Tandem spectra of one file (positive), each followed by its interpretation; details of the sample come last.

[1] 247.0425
strong (>30%): 229.0320 [C7H10NaO7+ (loss of H2O)] 247.0426 [precursor]
medium (5-30%): 135.0031 186.9118
weak (<5%): 52.0140 60.0818 77.0857 80.9487 143.0279 167.0312 [C6H8NaO4+ (loss of CH4O4)] 169.0101 175.1199 203.1028 204.9230
Annotation?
Likely formula C7H12O8 ([M+Na]+, ion C7H12NaO8+). Estimated probability 0.99. Retention 0.3 min.
Chance of each structure for C7H12O8 [M+Na]+: 2,3-dihydroxy-3-(3,4,5-trihydroxyoxolan-2-yl)propanoic acid, O=C(O)C(O)C(O)C1OC(O)C(O)C1O (8%); 2,3,4,5,6-pentahydroxy-7-oxoheptanoic acid, O=CC(O)C(O)C(O)C(O)C(O)C(=O)O (7%); 2,3,4,5-tetrahydroxyheptanedioic acid, O=C(O)CC(O)C(O)C(O)C(O)C(=O)O (7%); something else (78%)

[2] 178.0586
strong (>30%): 178.0587 [precursor]
medium (5-30%): 62.9825 120.0034 133.0374 [C5H6N2NaO+ (loss of CH3NO)]
weak (<5%): 58.0659 [C3H8N+ (loss of C3HN2NaO2)] 86.0613 [C4H8NO+ (loss of C2HN2NaO)] 119.0493 132.0203 150.0313 155.0368 160.0485 [C6H7N3NaO+ (loss of H2O)]
Best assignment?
Best structure, with high confidence: histidine, NC(Cc1c[nH]cn1)C(=O)O (C6H9N3O2, [M+Na]+). Likely class: Carboxylic acids and derivatives. Estimated probability 0.92. Retention 0.3 min.
Chance of each structure for C6H9N3O2 [M+Na]+: histidine, NC(Cc1c[nH]cn1)C(=O)O (92%); something else (8%)

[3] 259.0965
strong (>30%): 121.0651 [C8H9O+ (loss of C7H6O3)] 149.0599 [C9H9O2+ (loss of C6H6O2)]
medium (5-30%): 119.0497 [C8H7O+ (loss of C7H8O3)] 137.0599 [C8H9O2+ (loss of C7H6O2)] 165.0548 [C9H9O3+ (loss of C6H6O)] 213.0909 [C14H13O2+ (loss of CH2O2)] 259.0973 [precursor]
weak (<5%): 241.0859 [C15H13O3+ (loss of H2O)]
Annotation?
Composition C15H15O4+; not identified further. Likely class: Stilbenes. Estimated probability 1.00. Retention 3.6 min.

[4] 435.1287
strong (>30%): 121.0651 [C8H9O+] 149.0598 [C9H9O2+] 259.0966 [C15H15O4+ (loss of C6H8O6)]
medium (5-30%): 137.0598 [C8H9O2+] 165.0549 [C9H9O3+] 241.0868 [C15H13O3+ (loss of C6H10O7)]
weak (<5%): 119.0496 213.0914 [C14H13O2+]
What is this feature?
Likely formula C21H22O10 ([M+H]+, ion C21H23O10+). Estimated probability 0.96. Retention 3.6 min.
Chance of each structure for C21H22O10 [M+H]+: CC(C(=O)c1ccc(OC2OC(C(=O)O)C(O)C(O)C2O)cc1O)c1ccc(O)cc1 (23%); something else (77%)

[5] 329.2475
strong (>30%): 329.2476 [precursor]
medium (5-30%): 81.0705 [C6H9+] 93.0704 [C7H9+] 95.0860 [C7H11+] 107.0859 [C8H11+] 109.1015 [C8H13+] 119.0858 [C9H11+] 121.1014 [C9H13+] 131.0857 [C10H11+ (loss of C12H22O2)] 133.1013 [C10H13+ (loss of C12H20O2)] 135.1169 [C10H15+ (loss of C12H18O2)] 145.1012 [C11H13+ (loss of C11H20O2)] 147.1169 [C11H15+ (loss of C11H18O2)] 161.1325 [C12H17+ (loss of C10H16O2)]
What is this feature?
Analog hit: FA 20:4;O | [M+H-H2O]+ | delta +26.0157 | +C2H2. Ion formula C22H33O2+. Reads as C2H2 more (two carbons and a double bond). Treat the relationship as a lead only. Retention 7.7 min.

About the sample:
Species: Mus musculus
Instrument: Q Exactive
Method: C18 RP UHPLC, Q Exactive, positive mode
Treatment: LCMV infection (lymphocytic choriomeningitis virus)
Material: blood serum
Extract: 80% methanol
Data set: Lab Serum Samples 11122019
